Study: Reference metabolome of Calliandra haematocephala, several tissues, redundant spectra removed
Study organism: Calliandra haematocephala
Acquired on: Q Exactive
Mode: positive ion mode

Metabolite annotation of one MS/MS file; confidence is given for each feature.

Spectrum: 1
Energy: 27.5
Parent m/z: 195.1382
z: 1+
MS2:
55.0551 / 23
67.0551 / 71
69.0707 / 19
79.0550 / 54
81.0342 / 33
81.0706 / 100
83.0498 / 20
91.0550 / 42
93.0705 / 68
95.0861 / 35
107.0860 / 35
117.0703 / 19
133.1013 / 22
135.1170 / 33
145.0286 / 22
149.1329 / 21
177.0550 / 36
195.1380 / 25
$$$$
Composition C12H19O2+; not identified further.
Annotated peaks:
  195.1380: C12H19O2+ precursor
  149.1329: C11H17+ (loss of CH2O2)
  135.1170: C10H15+ (loss of C2H4O2)
  133.1013: C10H13+ (loss of C2H6O2)
  117.0703: C9H9+ (loss of C3H10O2)
  107.0860: C8H11+ (loss of C4H8O2)
  95.0861: C7H11+
  93.0705: C7H9+
  91.0550: C7H7+
  83.0498: C5H7O+
  81.0706: C6H9+
  81.0342: C5H5O+
  79.0550: C6H7+
  69.0707: C5H9+
  67.0551: C5H7+
  55.0551: C4H7+

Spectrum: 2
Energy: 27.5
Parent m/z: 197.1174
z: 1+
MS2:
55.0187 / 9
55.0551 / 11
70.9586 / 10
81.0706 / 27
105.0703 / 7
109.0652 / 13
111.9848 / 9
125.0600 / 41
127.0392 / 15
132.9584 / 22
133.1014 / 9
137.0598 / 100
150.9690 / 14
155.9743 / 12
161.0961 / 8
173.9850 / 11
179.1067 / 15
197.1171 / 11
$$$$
Composition C11H17O3+; not identified further.
Annotated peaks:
  197.1171: C11H17O3+ precursor
  179.1067: C11H15O2+ (loss of H2O)
  161.0961: C11H13O+ (loss of 2 H2O)
  137.0598: C8H9O2+ (loss of C3H8O)
  133.1014: C10H13+ (loss of CH2O2 + H2O)
  127.0392: C6H7O3+ (loss of C5H10)
  125.0600: C7H9O2+ (loss of C4H8O)
  109.0652: C7H9O+ (loss of C4H8O2)
  105.0703: C8H9+ (loss of C3H8O3)
  81.0706: C6H9+
  55.0551: C4H7+
  55.0187: C3H3O+

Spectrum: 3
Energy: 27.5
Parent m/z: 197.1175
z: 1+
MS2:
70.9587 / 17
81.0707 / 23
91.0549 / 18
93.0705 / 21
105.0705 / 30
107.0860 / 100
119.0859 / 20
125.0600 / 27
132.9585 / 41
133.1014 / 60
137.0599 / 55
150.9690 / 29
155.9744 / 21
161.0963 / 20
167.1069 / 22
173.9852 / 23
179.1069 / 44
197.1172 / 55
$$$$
Composition C11H17O3+; not identified further.
Annotated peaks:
  197.1172: C11H17O3+ precursor
  179.1069: C11H15O2+ (loss of H2O)
  167.1069: C10H15O2+ (loss of CH2O)
  161.0963: C11H13O+ (loss of 2 H2O)
  137.0599: C8H9O2+ (loss of C3H8O)
  133.1014: C10H13+ (loss of CH2O2 + H2O)
  125.0600: C7H9O2+ (loss of C4H8O)
  119.0859: C9H11+ (loss of C2H6O3)
  107.0860: C8H11+ (loss of C3H6O3)
  105.0705: C8H9+ (loss of C3H8O3)
  93.0705: C7H9+
  91.0549: C7H7+
  81.0707: C6H9+

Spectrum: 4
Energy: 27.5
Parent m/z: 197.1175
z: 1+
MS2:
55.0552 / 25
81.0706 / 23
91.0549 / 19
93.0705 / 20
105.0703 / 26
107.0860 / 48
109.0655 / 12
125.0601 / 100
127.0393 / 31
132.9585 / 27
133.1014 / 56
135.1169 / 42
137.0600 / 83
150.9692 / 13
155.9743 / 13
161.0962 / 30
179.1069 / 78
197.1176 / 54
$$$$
Composition C11H17O3+; not identified further.
Annotated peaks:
  197.1176: C11H17O3+ precursor
  179.1069: C11H15O2+ (loss of H2O)
  161.0962: C11H13O+ (loss of 2 H2O)
  137.0600: C8H9O2+ (loss of C3H8O)
  135.1169: C10H15+ (loss of CH2O3)
  133.1014: C10H13+ (loss of CH2O2 + H2O)
  127.0393: C6H7O3+ (loss of C5H10)
  125.0601: C7H9O2+ (loss of C4H8O)
  109.0655: C7H9O+ (loss of C4H8O2)
  107.0860: C8H11+ (loss of C3H6O3)
  105.0703: C8H9+ (loss of C3H8O3)
  93.0705: C7H9+
  91.0549: C7H7+
  81.0706: C6H9+
  55.0552: C4H7+

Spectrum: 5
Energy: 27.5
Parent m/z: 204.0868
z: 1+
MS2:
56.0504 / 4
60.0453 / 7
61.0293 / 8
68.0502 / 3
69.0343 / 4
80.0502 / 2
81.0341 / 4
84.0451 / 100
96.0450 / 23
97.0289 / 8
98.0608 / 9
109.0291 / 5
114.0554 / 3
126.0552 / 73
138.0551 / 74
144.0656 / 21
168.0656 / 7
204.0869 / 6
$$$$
N-acetylglucosamine, C8H15NO6, [M+H-H2O]+, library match (level 2). SMILES CC(O)=NC1C(O)OC(CO)C(O)C1O The isomer N-Acetyl-D-Mannosamine (CC(O)=NC(C=O)C(O)C(O)C(O)CO) fits about as well. (Organic oxygen compounds / Organooxygen compounds).
Annotated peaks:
  204.0869: C8H14NO5+ precursor
  168.0656: C8H10NO3+ (loss of 2 H2O)
  144.0656: C6H10NO3+ (loss of C2H4O2)
  138.0551: C7H8NO2+ (loss of CH6O3)
  126.0552: C6H8NO2+ (loss of C2H6O3)
  109.0291: C6H5O2+ (loss of C2H9NO3)
  98.0608: C5H8NO+
  97.0289: C5H5O2+
  96.0450: C5H6NO+
  84.0451: C4H6NO+
  68.0502: C4H6N+
  61.0293: C2H5O2+
  60.0453: C2H6NO+
  56.0504: C3H6N+

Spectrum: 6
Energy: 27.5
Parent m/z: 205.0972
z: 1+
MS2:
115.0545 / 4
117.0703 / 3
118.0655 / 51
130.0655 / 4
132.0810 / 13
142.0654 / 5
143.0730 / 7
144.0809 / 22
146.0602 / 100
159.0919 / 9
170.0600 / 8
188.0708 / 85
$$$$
Putatively Tryptophan (C11H12N2O2, [M+H]+): NC(Cc1c[nH]c2ccccc12)C(=O)O. Class: Organoheterocyclic compounds > Indoles and derivatives.
Annotated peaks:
  188.0708: C11H10NO2+ (loss of NH3)
  170.0600: C11H8NO+ (loss of H2O + NH3)
  159.0919: C10H11N2+ tryptophan immonium
  146.0602: C9H8NO+ (loss of C2H5NO)
  144.0809: C10H10N+ (loss of CH3NO2)
  142.0654: C10H8N+ (loss of CH5NO2)
  132.0810: C9H10N+ (*Cc1c[nH]c2ccccc12)
  130.0655: C9H8N+ indolylmethyl (quinolinium)
  118.0655: C8H8N+ (*c1c[nH]c2ccccc12)
  117.0703: C9H9+ (loss of C2H4N2O2)
  115.0545: C9H7+ (loss of C2H6N2O2)

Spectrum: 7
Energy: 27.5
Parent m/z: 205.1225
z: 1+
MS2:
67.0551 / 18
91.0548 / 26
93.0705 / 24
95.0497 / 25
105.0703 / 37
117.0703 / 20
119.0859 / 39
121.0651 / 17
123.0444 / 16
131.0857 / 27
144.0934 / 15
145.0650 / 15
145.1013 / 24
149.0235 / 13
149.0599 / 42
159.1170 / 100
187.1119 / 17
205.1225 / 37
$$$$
Composition C13H17O2+; not identified further.
Annotated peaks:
  205.1225: C13H17O2+ precursor
  187.1119: C13H15O+ (loss of H2O)
  159.1170: C12H15+ (loss of CH2O2)
  149.0599: C9H9O2+ (loss of C4H8)
  145.1013: C11H13+ (loss of C2H4O2)
  145.0650: C10H9O+ (loss of C3H8O)
  144.0934: C11H12+•
  131.0857: C10H11+ (loss of C3H6O2)
  123.0444: C7H7O2+ (loss of C6H10)
  121.0651: C8H9O+ (loss of C5H8O)
  119.0859: C9H11+ (loss of C4H6O2)
  117.0703: C9H9+ (loss of C4H8O2)
  105.0703: C8H9+
  95.0497: C6H7O+
  93.0705: C7H9+
  91.0548: C7H7+
  67.0551: C5H7+
Structure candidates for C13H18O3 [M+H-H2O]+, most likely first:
  Harzianolide, CC=CC=CCC1=C(CC(C)O)C(=O)OC1, p=0.09
  CC12C=CC3(OO1)C(C)(C)CC=CC3(C)O2, p=0.04
  something else, p=0.87

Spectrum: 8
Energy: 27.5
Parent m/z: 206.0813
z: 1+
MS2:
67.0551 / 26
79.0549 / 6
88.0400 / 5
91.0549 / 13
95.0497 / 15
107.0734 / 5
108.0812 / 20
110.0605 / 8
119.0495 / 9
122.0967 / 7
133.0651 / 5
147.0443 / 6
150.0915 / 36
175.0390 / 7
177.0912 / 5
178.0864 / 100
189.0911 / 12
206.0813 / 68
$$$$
Composition C11H12NO3+; not identified further.
Annotated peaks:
  206.0813: C11H12NO3+ precursor
  178.0864: C10H12NO2+ (loss of CO)
  175.0390: C10H7O3+ (loss of CH5N)
  150.0915: C9H12NO+ (loss of C2O2)
  147.0443: C9H7O2+ (loss of C2H5NO)
  133.0651: C9H9O+ (loss of C2H3NO2)
  122.0967: C8H12N+ (loss of C3O3)
  119.0495: C8H7O+ (loss of C3H5NO2)
  110.0605: C6H8NO+ (loss of C5H4O2)
  108.0812: C7H10N+ (loss of C4H2O3)
  95.0497: C6H7O+
  91.0549: C7H7+
  88.0400: C3H6NO2+
  79.0549: C6H7+
  67.0551: C5H7+

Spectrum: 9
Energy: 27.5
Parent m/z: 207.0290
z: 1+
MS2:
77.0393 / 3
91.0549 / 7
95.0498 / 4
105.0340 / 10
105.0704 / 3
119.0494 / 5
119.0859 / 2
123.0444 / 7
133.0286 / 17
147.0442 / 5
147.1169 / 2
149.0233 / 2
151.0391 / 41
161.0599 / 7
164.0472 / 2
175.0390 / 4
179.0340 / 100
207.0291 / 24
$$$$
Composition C10H7O5+; not identified further.
Annotated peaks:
  207.0291: C10H7O5+ precursor
  179.0340: C9H7O4+ (loss of CO)
  151.0391: C8H7O3+ (loss of C2O2)
  133.0286: C8H5O2+ (loss of C2H2O3)
  123.0444: C7H7O2+ (loss of C3O3)
  119.0494: C8H7O+ (loss of C2O4)
  105.0340: C7H5O+
  91.0549: C7H7+

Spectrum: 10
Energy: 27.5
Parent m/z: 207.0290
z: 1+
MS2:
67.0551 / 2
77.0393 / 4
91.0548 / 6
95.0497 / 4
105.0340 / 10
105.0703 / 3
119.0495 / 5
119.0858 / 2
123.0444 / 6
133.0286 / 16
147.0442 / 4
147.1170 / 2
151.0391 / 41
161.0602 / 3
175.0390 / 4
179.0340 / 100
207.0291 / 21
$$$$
Composition C10H7O5+; not identified further.
Annotated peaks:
  207.0291: C10H7O5+ precursor
  179.0340: C9H7O4+ (loss of CO)
  151.0391: C8H7O3+ (loss of C2O2)
  133.0286: C8H5O2+ (loss of C2H2O3)
  123.0444: C7H7O2+ (loss of C3O3)
  119.0495: C8H7O+ (loss of C2O4)
  105.0340: C7H5O+
  91.0548: C7H7+

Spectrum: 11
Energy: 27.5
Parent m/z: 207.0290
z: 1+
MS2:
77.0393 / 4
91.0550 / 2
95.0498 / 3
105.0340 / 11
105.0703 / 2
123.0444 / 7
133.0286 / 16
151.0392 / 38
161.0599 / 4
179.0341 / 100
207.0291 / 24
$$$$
Composition C10H7O5+; not identified further.
Annotated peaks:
  207.0291: C10H7O5+ precursor
  179.0341: C9H7O4+ (loss of CO)
  151.0392: C8H7O3+ (loss of C2O2)
  133.0286: C8H5O2+ (loss of C2H2O3)
  123.0444: C7H7O2+ (loss of C3O3)
  105.0340: C7H5O+

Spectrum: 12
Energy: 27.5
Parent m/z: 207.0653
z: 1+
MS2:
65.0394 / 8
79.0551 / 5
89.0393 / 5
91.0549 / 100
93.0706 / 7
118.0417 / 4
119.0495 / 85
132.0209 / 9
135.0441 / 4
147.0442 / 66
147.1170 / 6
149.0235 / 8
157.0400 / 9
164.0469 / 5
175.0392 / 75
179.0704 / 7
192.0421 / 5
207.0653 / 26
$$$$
Sinapic acid, C11H12O5, [M+H-H2O]+, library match (level 2). SMILES COc1cc(C=CC(=O)O)cc(OC)c1O. Class: Phenylpropanoids and polyketides / Cinnamic acids and derivatives.
Annotated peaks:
  207.0653: C11H11O4+ precursor
  179.0704: C10H11O3+ (loss of CO)
  175.0392: C10H7O3+ (loss of CH4O)
  149.0235: C8H5O3+ (loss of C3H6O)
  147.0442: C9H7O2+ coumaroyl acylium
  135.0441: C8H7O2+ (loss of C3H4O2)
  119.0495: C8H7O+ (loss of C3H4O3)
  91.0549: C7H7+ benzyl/tropylium
  89.0393: C7H5+
  79.0551: C6H7+
  65.0394: C5H5+

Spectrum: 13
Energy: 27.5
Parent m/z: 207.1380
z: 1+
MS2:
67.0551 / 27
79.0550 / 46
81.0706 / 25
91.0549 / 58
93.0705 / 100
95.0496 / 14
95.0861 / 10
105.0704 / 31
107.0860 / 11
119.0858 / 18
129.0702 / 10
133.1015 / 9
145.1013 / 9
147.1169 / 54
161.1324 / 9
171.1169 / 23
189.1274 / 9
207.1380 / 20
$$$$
Composition C13H19O2+; not identified further.
Annotated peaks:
  207.1380: C13H19O2+ precursor
  189.1274: C13H17O+ (loss of H2O)
  171.1169: C13H15+ (loss of 2 H2O)
  161.1324: C12H17+ (loss of CH2O2)
  147.1169: C11H15+ (loss of C2H4O2)
  145.1013: C11H13+ (loss of C2H6O2)
  133.1015: C10H13+ (loss of C3H6O2)
  129.0702: C10H9+ (loss of C3H10O2)
  119.0858: C9H11+ (loss of C4H8O2)
  107.0860: C8H11+
  105.0704: C8H9+
  95.0861: C7H11+
  95.0496: C6H7O+
  93.0705: C7H9+
  91.0549: C7H7+
  81.0706: C6H9+
  79.0550: C6H7+
  67.0551: C5H7+

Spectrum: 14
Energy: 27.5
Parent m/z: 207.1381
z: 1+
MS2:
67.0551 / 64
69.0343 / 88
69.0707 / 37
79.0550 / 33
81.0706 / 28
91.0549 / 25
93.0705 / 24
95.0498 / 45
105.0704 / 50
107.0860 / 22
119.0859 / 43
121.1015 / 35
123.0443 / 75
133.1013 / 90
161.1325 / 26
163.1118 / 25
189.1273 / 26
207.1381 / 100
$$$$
Composition C13H19O2+; not identified further.
Annotated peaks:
  207.1381: C13H19O2+ precursor
  189.1273: C13H17O+ (loss of H2O)
  163.1118: C11H15O+ (loss of C2H4O)
  161.1325: C12H17+ (loss of CH2O2)
  133.1013: C10H13+ (loss of C3H6O2)
  123.0443: C7H7O2+ (loss of C6H12)
  121.1015: C9H13+ (loss of C4H6O2)
  119.0859: C9H11+ (loss of C4H8O2)
  107.0860: C8H11+
  105.0704: C8H9+
  95.0498: C6H7O+
  93.0705: C7H9+
  91.0549: C7H7+
  81.0706: C6H9+
  79.0550: C6H7+
  69.0707: C5H9+
  69.0343: C4H5O+
  67.0551: C5H7+

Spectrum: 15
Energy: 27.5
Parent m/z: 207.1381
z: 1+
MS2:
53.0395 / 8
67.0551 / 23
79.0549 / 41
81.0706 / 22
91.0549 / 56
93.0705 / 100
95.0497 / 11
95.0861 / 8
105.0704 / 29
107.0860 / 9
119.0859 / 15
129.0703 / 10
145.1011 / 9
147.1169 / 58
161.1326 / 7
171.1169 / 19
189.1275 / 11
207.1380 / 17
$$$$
Composition C13H19O2+; not identified further.
Annotated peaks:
  207.1380: C13H19O2+ precursor
  189.1275: C13H17O+ (loss of H2O)
  171.1169: C13H15+ (loss of 2 H2O)
  161.1326: C12H17+ (loss of CH2O2)
  147.1169: C11H15+ (loss of C2H4O2)
  145.1011: C11H13+ (loss of C2H6O2)
  129.0703: C10H9+ (loss of C3H10O2)
  119.0859: C9H11+ (loss of C4H8O2)
  107.0860: C8H11+
  105.0704: C8H9+
  95.0861: C7H11+
  95.0497: C6H7O+
  93.0705: C7H9+
  91.0549: C7H7+
  81.0706: C6H9+
  79.0549: C6H7+
  67.0551: C5H7+
  53.0395: C4H5+

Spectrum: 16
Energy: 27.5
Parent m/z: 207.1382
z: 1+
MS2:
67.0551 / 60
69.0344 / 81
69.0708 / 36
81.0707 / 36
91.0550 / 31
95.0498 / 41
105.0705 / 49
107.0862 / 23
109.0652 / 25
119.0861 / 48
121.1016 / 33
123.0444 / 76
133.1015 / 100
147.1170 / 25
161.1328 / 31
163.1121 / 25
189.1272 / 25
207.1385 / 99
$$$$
Composition C13H19O2+; not identified further.
Annotated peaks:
  207.1385: C13H19O2+ precursor
  189.1272: C13H17O+ (loss of H2O)
  163.1121: C11H15O+ (loss of C2H4O)
  161.1328: C12H17+ (loss of CH2O2)
  147.1170: C11H15+ (loss of C2H4O2)
  133.1015: C10H13+ (loss of C3H6O2)
  123.0444: C7H7O2+ (loss of C6H12)
  121.1016: C9H13+ (loss of C4H6O2)
  119.0861: C9H11+ (loss of C4H8O2)
  109.0652: C7H9O+ (loss of C6H10O)
  107.0862: C8H11+
  105.0705: C8H9+
  95.0498: C6H7O+
  91.0550: C7H7+
  81.0707: C6H9+
  69.0708: C5H9+
  69.0344: C4H5O+
  67.0551: C5H7+

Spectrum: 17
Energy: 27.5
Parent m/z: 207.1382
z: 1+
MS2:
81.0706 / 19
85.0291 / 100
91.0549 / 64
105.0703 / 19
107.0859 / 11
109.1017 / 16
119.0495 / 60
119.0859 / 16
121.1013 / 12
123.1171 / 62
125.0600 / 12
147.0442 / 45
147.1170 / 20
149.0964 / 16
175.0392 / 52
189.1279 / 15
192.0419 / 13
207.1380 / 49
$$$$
Composition C13H19O2+; not identified further.
Annotated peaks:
  207.1380: C13H19O2+ precursor
  189.1279: C13H17O+ (loss of H2O)
  149.0964: C10H13O+ (loss of C3H6O)
  147.1170: C11H15+ (loss of C2H4O2)
  125.0600: C7H9O2+ (loss of C6H10)
  123.1171: C9H15+ (loss of C4H4O2)
  121.1013: C9H13+ (loss of C4H6O2)
  119.0859: C9H11+ (loss of C4H8O2)
  119.0495: C8H7O+ (loss of C5H12O)
  109.1017: C8H13+ (loss of C5H6O2)
  107.0859: C8H11+
  105.0703: C8H9+
  91.0549: C7H7+
  85.0291: C4H5O2+
  81.0706: C6H9+

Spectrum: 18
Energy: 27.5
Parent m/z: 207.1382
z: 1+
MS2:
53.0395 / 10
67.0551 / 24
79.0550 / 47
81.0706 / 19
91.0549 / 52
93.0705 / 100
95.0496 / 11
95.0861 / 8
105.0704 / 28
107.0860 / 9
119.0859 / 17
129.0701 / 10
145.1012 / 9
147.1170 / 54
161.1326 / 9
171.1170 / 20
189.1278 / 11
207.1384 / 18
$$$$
Composition C13H19O2+; not identified further.
Annotated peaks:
  207.1384: C13H19O2+ precursor
  189.1278: C13H17O+ (loss of H2O)
  171.1170: C13H15+ (loss of 2 H2O)
  161.1326: C12H17+ (loss of CH2O2)
  147.1170: C11H15+ (loss of C2H4O2)
  145.1012: C11H13+ (loss of C2H6O2)
  129.0701: C10H9+ (loss of C3H10O2)
  119.0859: C9H11+ (loss of C4H8O2)
  107.0860: C8H11+
  105.0704: C8H9+
  95.0861: C7H11+
  95.0496: C6H7O+
  93.0705: C7H9+
  91.0549: C7H7+
  81.0706: C6H9+
  79.0550: C6H7+
  67.0551: C5H7+
  53.0395: C4H5+

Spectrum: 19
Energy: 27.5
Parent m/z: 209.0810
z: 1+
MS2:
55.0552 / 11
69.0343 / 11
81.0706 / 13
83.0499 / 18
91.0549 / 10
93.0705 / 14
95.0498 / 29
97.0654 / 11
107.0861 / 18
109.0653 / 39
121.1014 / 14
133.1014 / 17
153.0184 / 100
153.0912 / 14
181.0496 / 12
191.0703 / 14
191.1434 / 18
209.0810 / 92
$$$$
Composition C11H13O4+; not identified further.
Annotated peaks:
  209.0810: C11H13O4+ precursor
  191.0703: C11H11O3+ (loss of H2O)
  181.0496: C9H9O4+ (loss of C2H4)
  153.0912: C9H13O2+ (loss of C2O2)
  153.0184: C7H5O4+ (loss of C4H8)
  121.1014: C9H13+ (loss of C2O4)
  109.0653: C7H9O+
  107.0861: C8H11+
  97.0654: C6H9O+
  95.0498: C6H7O+
  93.0705: C7H9+
  91.0549: C7H7+
  83.0499: C5H7O+
  81.0706: C6H9+
  69.0343: C4H5O+
  55.0552: C4H7+

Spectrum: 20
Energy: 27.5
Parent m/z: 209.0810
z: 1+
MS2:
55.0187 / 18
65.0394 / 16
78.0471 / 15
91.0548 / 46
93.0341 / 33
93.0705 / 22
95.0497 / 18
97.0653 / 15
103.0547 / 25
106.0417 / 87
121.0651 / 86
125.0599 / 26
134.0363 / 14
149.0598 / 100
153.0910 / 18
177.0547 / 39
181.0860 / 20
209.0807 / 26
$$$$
Composition C11H13O4+; not identified further.
Annotated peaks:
  209.0807: C11H13O4+ precursor
  181.0860: C10H13O3+ (loss of CO)
  177.0547: C10H9O3+ (loss of CH4O)
  153.0910: C9H13O2+ (loss of C2O2)
  149.0598: C9H9O2+ (loss of C2H4O2)
  134.0363: C8H6O2+•
  125.0599: C7H9O2+ (loss of C4H4O2)
  121.0651: C8H9O+ (loss of C3H4O3)
  106.0417: C7H6O+•
  103.0547: C8H7+
  97.0653: C6H9O+
  95.0497: C6H7O+
  93.0705: C7H9+
  93.0341: C6H5O+
  91.0548: C7H7+
  78.0471: C6H6+•
  65.0394: C5H5+
  55.0187: C3H3O+

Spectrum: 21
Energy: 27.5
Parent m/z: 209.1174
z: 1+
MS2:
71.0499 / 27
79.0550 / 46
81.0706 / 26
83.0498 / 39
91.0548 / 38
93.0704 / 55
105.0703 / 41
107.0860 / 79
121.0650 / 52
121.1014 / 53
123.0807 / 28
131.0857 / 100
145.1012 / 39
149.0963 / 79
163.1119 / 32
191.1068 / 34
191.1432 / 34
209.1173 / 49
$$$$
Composition C12H17O3+; not identified further.
Annotated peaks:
  209.1173: C12H17O3+ precursor
  191.1068: C12H15O2+ (loss of H2O)
  163.1119: C11H15O+ (loss of CH2O2)
  149.0963: C10H13O+ (loss of C2H4O2)
  145.1012: C11H13+ (loss of CH2O2 + H2O)
  131.0857: C10H11+ (loss of C2H6O3)
  123.0807: C8H11O+ (loss of C4H6O2)
  121.1014: C9H13+ (loss of C3H4O3)
  121.0650: C8H9O+ (loss of C4H8O2)
  107.0860: C8H11+
  105.0703: C8H9+
  93.0704: C7H9+
  91.0548: C7H7+
  83.0498: C5H7O+
  81.0706: C6H9+
  79.0550: C6H7+
  71.0499: C4H7O+

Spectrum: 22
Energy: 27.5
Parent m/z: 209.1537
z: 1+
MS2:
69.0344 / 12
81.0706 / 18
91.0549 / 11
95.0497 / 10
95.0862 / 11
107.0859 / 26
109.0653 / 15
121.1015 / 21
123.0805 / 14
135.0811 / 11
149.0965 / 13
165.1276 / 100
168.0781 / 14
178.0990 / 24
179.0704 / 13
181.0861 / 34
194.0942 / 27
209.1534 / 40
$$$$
Composition C13H21O2+; not identified further.
Annotated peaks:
  209.1534: C13H21O2+ precursor
  165.1276: C11H17O+ (loss of C2H4O)
  149.0965: C10H13O+ (loss of C3H8O)
  135.0811: C9H11O+ (loss of C4H10O)
  123.0805: C8H11O+ (loss of C5H10O)
  121.1015: C9H13+ (loss of C4H8O2)
  109.0653: C7H9O+
  107.0859: C8H11+
  95.0862: C7H11+
  95.0497: C6H7O+
  91.0549: C7H7+
  81.0706: C6H9+
  69.0344: C4H5O+

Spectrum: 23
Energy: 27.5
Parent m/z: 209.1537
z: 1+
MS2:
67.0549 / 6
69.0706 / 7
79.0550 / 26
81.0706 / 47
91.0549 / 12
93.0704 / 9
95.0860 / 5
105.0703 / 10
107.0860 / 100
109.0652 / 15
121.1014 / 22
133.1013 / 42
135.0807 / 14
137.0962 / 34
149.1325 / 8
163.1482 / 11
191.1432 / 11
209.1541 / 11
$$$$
Composition C13H21O2+; not identified further.
Annotated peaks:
  209.1541: C13H21O2+ precursor
  191.1432: C13H19O+ (loss of H2O)
  163.1482: C12H19+ (loss of CH2O2)
  149.1325: C11H17+ (loss of C2H4O2)
  137.0962: C9H13O+ (loss of C4H8O)
  135.0807: C9H11O+ (loss of C4H10O)
  133.1013: C10H13+ (loss of C3H8O2)
  121.1014: C9H13+ (loss of C4H8O2)
  109.0652: C7H9O+
  107.0860: C8H11+
  105.0703: C8H9+
  95.0860: C7H11+
  93.0704: C7H9+
  91.0549: C7H7+
  81.0706: C6H9+
  79.0550: C6H7+
  69.0706: C5H9+
  67.0549: C5H7+
Structure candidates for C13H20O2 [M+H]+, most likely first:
  CC1=CC(=O)CC(C)(C)C1C=CC(C)O, p=0.35
  something else, p=0.65

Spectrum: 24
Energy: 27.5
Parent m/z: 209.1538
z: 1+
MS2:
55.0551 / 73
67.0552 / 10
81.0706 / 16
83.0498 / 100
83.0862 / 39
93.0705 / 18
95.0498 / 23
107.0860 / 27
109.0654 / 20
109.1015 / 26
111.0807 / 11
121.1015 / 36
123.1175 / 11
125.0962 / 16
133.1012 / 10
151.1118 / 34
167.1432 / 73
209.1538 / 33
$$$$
Composition C13H21O2+; not identified further.
Annotated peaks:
  209.1538: C13H21O2+ precursor
  167.1432: C11H19O+ (loss of C2H2O)
  151.1118: C10H15O+ (loss of C3H6O)
  133.1012: C10H13+ (loss of C3H8O2)
  125.0962: C8H13O+ (loss of C5H8O)
  123.1175: C9H15+ (loss of C4H6O2)
  121.1015: C9H13+ (loss of C4H8O2)
  111.0807: C7H11O+ (loss of C6H10O)
  109.1015: C8H13+
  109.0654: C7H9O+
  107.0860: C8H11+
  95.0498: C6H7O+
  93.0705: C7H9+
  83.0862: C6H11+
  83.0498: C5H7O+
  81.0706: C6H9+
  67.0552: C5H7+
  55.0551: C4H7+

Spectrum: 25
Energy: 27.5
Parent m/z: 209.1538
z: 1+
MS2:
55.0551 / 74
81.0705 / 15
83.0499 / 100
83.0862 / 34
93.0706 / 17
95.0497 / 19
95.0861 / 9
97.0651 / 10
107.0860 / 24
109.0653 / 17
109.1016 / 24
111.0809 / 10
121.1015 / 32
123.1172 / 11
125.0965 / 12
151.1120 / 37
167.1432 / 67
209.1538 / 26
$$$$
Composition C13H21O2+; not identified further.
Annotated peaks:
  209.1538: C13H21O2+ precursor
  167.1432: C11H19O+ (loss of C2H2O)
  151.1120: C10H15O+ (loss of C3H6O)
  125.0965: C8H13O+ (loss of C5H8O)
  123.1172: C9H15+ (loss of C4H6O2)
  121.1015: C9H13+ (loss of C4H8O2)
  111.0809: C7H11O+ (loss of C6H10O)
  109.1016: C8H13+
  109.0653: C7H9O+
  107.0860: C8H11+
  97.0651: C6H9O+
  95.0861: C7H11+
  95.0497: C6H7O+
  93.0706: C7H9+
  83.0862: C6H11+
  83.0499: C5H7O+
  81.0705: C6H9+
  55.0551: C4H7+

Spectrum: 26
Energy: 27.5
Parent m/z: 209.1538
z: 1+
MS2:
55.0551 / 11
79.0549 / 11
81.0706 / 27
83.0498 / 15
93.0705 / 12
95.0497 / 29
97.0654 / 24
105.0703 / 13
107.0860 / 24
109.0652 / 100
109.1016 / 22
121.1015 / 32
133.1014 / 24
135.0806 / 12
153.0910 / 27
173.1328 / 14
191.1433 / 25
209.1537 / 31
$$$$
Composition C13H21O2+; not identified further.
Annotated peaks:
  209.1537: C13H21O2+ precursor
  191.1433: C13H19O+ (loss of H2O)
  173.1328: C13H17+ (loss of 2 H2O)
  153.0910: C9H13O2+ (loss of C4H8)
  135.0806: C9H11O+ (loss of C4H10O)
  133.1014: C10H13+ (loss of C3H8O2)
  121.1015: C9H13+ (loss of C4H8O2)
  109.1016: C8H13+
  109.0652: C7H9O+
  107.0860: C8H11+
  105.0703: C8H9+
  97.0654: C6H9O+
  95.0497: C6H7O+
  93.0705: C7H9+
  83.0498: C5H7O+
  81.0706: C6H9+
  79.0549: C6H7+
  55.0551: C4H7+

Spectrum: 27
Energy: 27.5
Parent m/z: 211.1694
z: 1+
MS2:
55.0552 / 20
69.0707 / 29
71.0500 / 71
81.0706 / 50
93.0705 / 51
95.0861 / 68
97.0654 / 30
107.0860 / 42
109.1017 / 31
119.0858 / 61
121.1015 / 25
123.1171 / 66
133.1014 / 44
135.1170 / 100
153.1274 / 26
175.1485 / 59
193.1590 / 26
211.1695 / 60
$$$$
C13H23O2+; most likely C13H22O2 as [M+H]+. No structure assigned.
Annotated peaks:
  211.1695: C13H23O2+ precursor
  193.1590: C13H21O+ (loss of H2O)
  175.1485: C13H19+ (loss of 2 H2O)
  153.1274: C10H17O+ (loss of C3H6O)
  135.1170: C10H15+ (loss of C3H8O2)
  133.1014: C10H13+ (loss of C3H10O2)
  123.1171: C9H15+ (loss of C4H8O2)
  121.1015: C9H13+ (loss of C4H10O2)
  109.1017: C8H13+
  107.0860: C8H11+
  97.0654: C6H9O+
  95.0861: C7H11+
  93.0705: C7H9+
  81.0706: C6H9+
  71.0500: C4H7O+
  69.0707: C5H9+
  55.0552: C4H7+

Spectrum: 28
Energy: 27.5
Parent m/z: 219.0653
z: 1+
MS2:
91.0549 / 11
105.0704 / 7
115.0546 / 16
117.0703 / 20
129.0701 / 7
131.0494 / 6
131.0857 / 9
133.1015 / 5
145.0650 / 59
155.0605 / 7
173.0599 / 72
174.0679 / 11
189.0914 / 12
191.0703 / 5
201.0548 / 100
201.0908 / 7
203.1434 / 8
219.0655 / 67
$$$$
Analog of 8,9-epoxy-14-oxo-germacra-1,10E,4,5Z,7,11-trienolide (C=C1C(=O)OC2C=C(C)CCC=C(C=O)C3OC3C12); mass difference -42.0470, -C3H6. Ion C12H11O4+, neutral C12H10O4. The formula is firmer than the structure.
Annotated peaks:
  219.0655: C12H11O4+ precursor
  201.0548: C12H9O3+ (loss of H2O)
  191.0703: C11H11O3+ (loss of CO)
  173.0599: C11H9O2+ (loss of CH2O2)
  145.0650: C10H9O+ (loss of C2H2O3)
  131.0857: C10H11+ (loss of C2O4)
  131.0494: C9H7O+ (loss of C3H4O3)
  129.0701: C10H9+ (loss of C2H2O4)
  117.0703: C9H9+
  105.0704: C8H9+

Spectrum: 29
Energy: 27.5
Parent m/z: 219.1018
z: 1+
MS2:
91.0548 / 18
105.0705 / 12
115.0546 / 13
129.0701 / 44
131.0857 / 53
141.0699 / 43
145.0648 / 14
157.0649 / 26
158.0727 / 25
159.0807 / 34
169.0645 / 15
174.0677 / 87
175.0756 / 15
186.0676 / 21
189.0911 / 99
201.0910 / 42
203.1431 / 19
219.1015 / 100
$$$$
Composition C13H15O3+; not identified further.
Annotated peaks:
  219.1015: C13H15O3+ precursor
  201.0910: C13H13O2+ (loss of H2O)
  189.0911: C12H13O2+ (loss of CH2O)
  186.0676: C12H10O2+•
  175.0756: C11H11O2+ (loss of C2H4O)
  174.0677: C11H10O2+•
  169.0645: C12H9O+ (loss of CH6O2)
  159.0807: C11H11O+ (loss of C2H4O2)
  158.0727: C11H10O+•
  157.0649: C11H9O+ (loss of C2H6O2)
  145.0648: C10H9O+ (loss of C3H6O2)
  141.0699: C11H9+ (loss of C2H6O3)
  131.0857: C10H11+ (loss of C3H4O3)
  129.0701: C10H9+ (loss of C3H6O3)
  115.0546: C9H7+
  105.0705: C8H9+
  91.0548: C7H7+
